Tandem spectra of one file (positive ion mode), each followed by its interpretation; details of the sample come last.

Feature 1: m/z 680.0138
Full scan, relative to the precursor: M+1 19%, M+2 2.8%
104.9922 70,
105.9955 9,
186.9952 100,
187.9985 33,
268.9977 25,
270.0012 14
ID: Not annotated. It comes off at 19.8 min.

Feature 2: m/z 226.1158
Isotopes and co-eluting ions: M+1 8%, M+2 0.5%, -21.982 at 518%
98.0212 30 "C2H5NNaO2+",
123.0892 28 "C5H12N2Na+",
151.0842 57 "C6H12N2NaO+ (loss of C2H5NO2)",
167.1543 6,
181.0945 15 "C7H14N2NaO2+ (loss of CH3NO)",
185.1149 2,
208.1058 3 "C8H15N3NaO2+ (loss of H2O)",
226.1160 100 "C8H17N3NaO3+ (precursor)"
ID: Ion C8H17N3NaO3+, likely [M+Na]+ of C8H17N3O3; structure open. Class: Carboxylic acids and derivatives. Confidence 0.99. It comes off at 21.7 min.
Ranked candidates for C8H17N3O3 [M+Na]+: lysylglycine, NCCCCC(N)C(=O)NCC(=O)O 36%; GK dipeptide, NCCCCC(NC(=O)CN)C(=O)O 9%; other 55%

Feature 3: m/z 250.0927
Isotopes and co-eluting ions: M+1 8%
97.0284 68 "C5H5O2+",
136.0617 30 "C5H6N5+",
250.0930 100 "C10H12N5O3+ (precursor)"
ID: The ion is C10H12N5O3+. Possibly formed in the source. Confidence 0.99. It comes off at 22.0 min.

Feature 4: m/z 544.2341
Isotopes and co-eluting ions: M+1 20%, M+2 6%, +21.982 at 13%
82.0651 26,
85.0283 36,
91.0389 10,
97.0283 14,
99.0917 10,
100.0756 44 "C5H10NO+",
123.0918 9,
127.0389 14 "C6H7O3+",
128.0706 27 "C6H10NO2+",
145.0493 9,
145.0972 47 "C6H13N2O2+",
185.0920 70 "C8H13N2O3+",
201.0869 25 "C8H13N2O4+",
202.1186 26 "C8H16N3O3+",
203.1028 12 "C8H15N2O4+",
220.1289 100 "C8H18N3O4+",
226.1184 10 "C10H16N3O3+",
262.1396 22 "C10H20N3O5+"
ID: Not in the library, but it fragments like Glucosylgalactosyl hydroxylysine (NCC(CCC(N)C(=O)O)OC1OC(CO)C(O)C(O)C1OC1OC(CO)C(O)C(O)C1O) offset by +57.0215 = +C2H3NO. 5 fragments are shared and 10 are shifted. That gives C20H37N3O14 ([M+H]+). The formula is firmer than the structure. It comes off at 22.0 min.

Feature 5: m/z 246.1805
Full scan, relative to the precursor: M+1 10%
58.0654 17 "C3H8N+",
60.0810 6 "C3H10N+",
100.0756 100 "C5H10NO+",
117.1022 19 "C5H13N2O+",
118.0862 10 "C5H12NO2+",
246.1808 84 "C11H24N3O3+ (precursor)"
ID: Ion C11H24N3O3+, likely [M]+ of C11H24N3O3; structure open. Class: Carboxylic acids and derivatives. Confidence 0.71. It comes off at 22.3 min.
Ranked candidates for C11H24N3O3 [M]+: C[N+](C)(C)CC(=O)NCCCCC(N)C(=O)O 22%; C[N+](C)(C)CC(=O)NC(CCCCN)C(=O)O (in silico) 12%; other 66%

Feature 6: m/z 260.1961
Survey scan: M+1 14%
84.0807 44 "C5H10N+",
100.0756 84 "C5H10NO+",
144.1019 100 "C7H14NO2+",
171.1491 33 "C9H19N2O+ (loss of C3H7NO2)"
ID: Ion C12H26N3O3+, likely [M+H]+ of C12H25N3O3; structure open. Class: Carboxylic acids and derivatives. Confidence 0.99. It comes off at 22.3 min.
Ranked candidates for C12H25N3O3 [M+H]+: CC(=O)NCCCNCCCCNCCC(=O)O (in silico) 22%; other 78%

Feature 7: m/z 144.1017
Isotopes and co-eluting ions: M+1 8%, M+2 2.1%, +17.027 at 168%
84.0807 91 "C5H10N+ (loss of C2H4O2)",
144.1019 100 "C7H14NO2+ (precursor)"
ID: The ion is C7H14NO2+. Confidence 0.96. It comes off at 22.5 min.

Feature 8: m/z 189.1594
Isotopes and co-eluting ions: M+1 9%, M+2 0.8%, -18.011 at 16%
60.0810 40 "C3H10N+",
70.0652 5 "C4H8N+",
84.0807 100 "C5H10N+",
116.0705 5 "C5H10NO2+ (loss of C4H11N)",
130.0863 89 "C6H12NO2+ (loss of C3H9N)",
144.1131 17,
172.1079 5,
189.1597 39 "C9H21N2O2+ (precursor)"
ID: The ion is C9H21N2O2+. Class: Carboxylic acids and derivatives. Confidence 1.00. It comes off at 22.5 min.

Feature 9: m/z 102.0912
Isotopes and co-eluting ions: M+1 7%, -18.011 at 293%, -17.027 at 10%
56.0498 6 "C3H6N+ (loss of C2H6O)",
57.0701 20 "C4H9+ (loss of CH3NO)",
60.0446 6 "C2H6NO+ (loss of C3H6)",
67.0543 28 "C5H7+ (loss of H2O + NH3)",
74.0236 11,
74.0600 6 "C3H8NO+ (loss of C2H4)",
84.0807 18 "C5H10N+ (loss of H2O)",
85.0647 100 "C5H9O+ (loss of NH3)",
102.0913 45 "C5H12NO+ (precursor)"
ID: The ion is C5H12NO+. Confidence 1.00. It comes off at 22.6 min.

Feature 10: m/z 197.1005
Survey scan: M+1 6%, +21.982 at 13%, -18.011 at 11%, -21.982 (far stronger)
82.0375 10,
111.9843 10,
132.9580 10,
137.0685 66 "C5H10N2NaO+ (loss of CH4N2O)",
138.0525 76 "C5H9NNaO2+ (loss of CH5N3)",
150.9688 12,
155.9741 10,
162.0637 27,
173.9846 10,
179.0902 100 "C6H12N4NaO+ (loss of H2O)",
180.0743 38 "C6H11N3NaO2+ (loss of NH3)",
197.1012 16 "C6H14N4NaO2+ (precursor)"
ID: Arginine, C6H14N4O2, [M+Na]+, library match (level 2). SMILES N=C(N)NCCCC(N)C(=O)O No standard was run, so an isomer is possible. Belongs to Organic acids and derivatives / Carboxylic acids and derivatives. It comes off at 22.7 min.

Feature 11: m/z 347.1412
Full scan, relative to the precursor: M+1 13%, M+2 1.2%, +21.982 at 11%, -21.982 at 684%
143.0313 2 "C4H8NaO4+",
150.0525 2 "C6H9NNaO2+",
167.0791 5 "C6H12N2NaO2+",
168.0630 18 "C6H11NNaO3+",
175.1189 1,
185.0421 2 "C6H10NaO5+",
185.0896 18 "C6H14N2NaO3+",
203.0526 5 "C6H12NaO6+",
209.0896 2 "C8H14N2NaO3+",
210.0735 3 "C8H13NNaO4+",
227.0999 8 "C8H16N2NaO4+",
284.1102 1 "C11H19NNaO6+ (loss of CH5NO2)",
302.1205 5 "C11H21NNaO7+ (loss of CH3NO)",
303.1519 1 "C11H24N2NaO6+ (loss of CO2)",
329.1324 1 "C12H22N2NaO7+ (loss of H2O)",
330.1152 17 "C12H21NNaO8+ (loss of NH3)",
347.1417 100 "C12H24N2NaO8+ (precursor)"
ID: Ion C12H24N2NaO8+, likely [M+Na]+ of C12H24N2O8; structure open. Confidence 0.99. It comes off at 22.8 min.
Ranked candidates for C12H24N2O8 [M+Na]+: 5-(beta-galactosyloxy)-lysine, NCC(CCC(N)C(=O)O)OC1OC(CO)C(O)C(O)C1O 21%; NCC(O)CCC(NC1OC(CO)C(O)C(O)C1O)C(=O)O 3%; other 76%

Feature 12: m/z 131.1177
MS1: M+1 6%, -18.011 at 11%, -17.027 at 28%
60.0445 1 "C2H6NO+ (loss of C4H9N)",
70.0651 1 "C4H8N+ (loss of C2H7NO)",
72.0445 1 "C3H6NO+ (loss of C3H9N)",
74.0934 1,
84.0808 2 "C5H10N+ (loss of CH5NO)",
85.0840 9,
87.0916 12 "C4H11N2+ (loss of C2H4O)",
88.0756 8 "C4H10NO+ (loss of C2H5N)",
122.0528 1,
131.1179 100 "C6H15N2O+ (precursor)"
ID: Ion C6H15N2O+, likely [M+H]+ of C6H14N2O; structure open. Confidence 0.90. It comes off at 24.5 min.
Ranked candidates for C6H14N2O [M+H]+: 1-Piperazineethanol, OCCN1CCNCC1 16%; other 84%

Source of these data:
Organism or sample type: Mus musculus
Acquired on: Thermo Exactive Plus Orbitrap
Run details: treatment: cystine starvation plus LPS; material: bone marrow-derived macrophages; time: 9 h; genotype: wild type; method: HILIC, positive mode; chromatography: HILIC; XBridge BEH Amide (150 x 2.1mm, 2.5um)
Data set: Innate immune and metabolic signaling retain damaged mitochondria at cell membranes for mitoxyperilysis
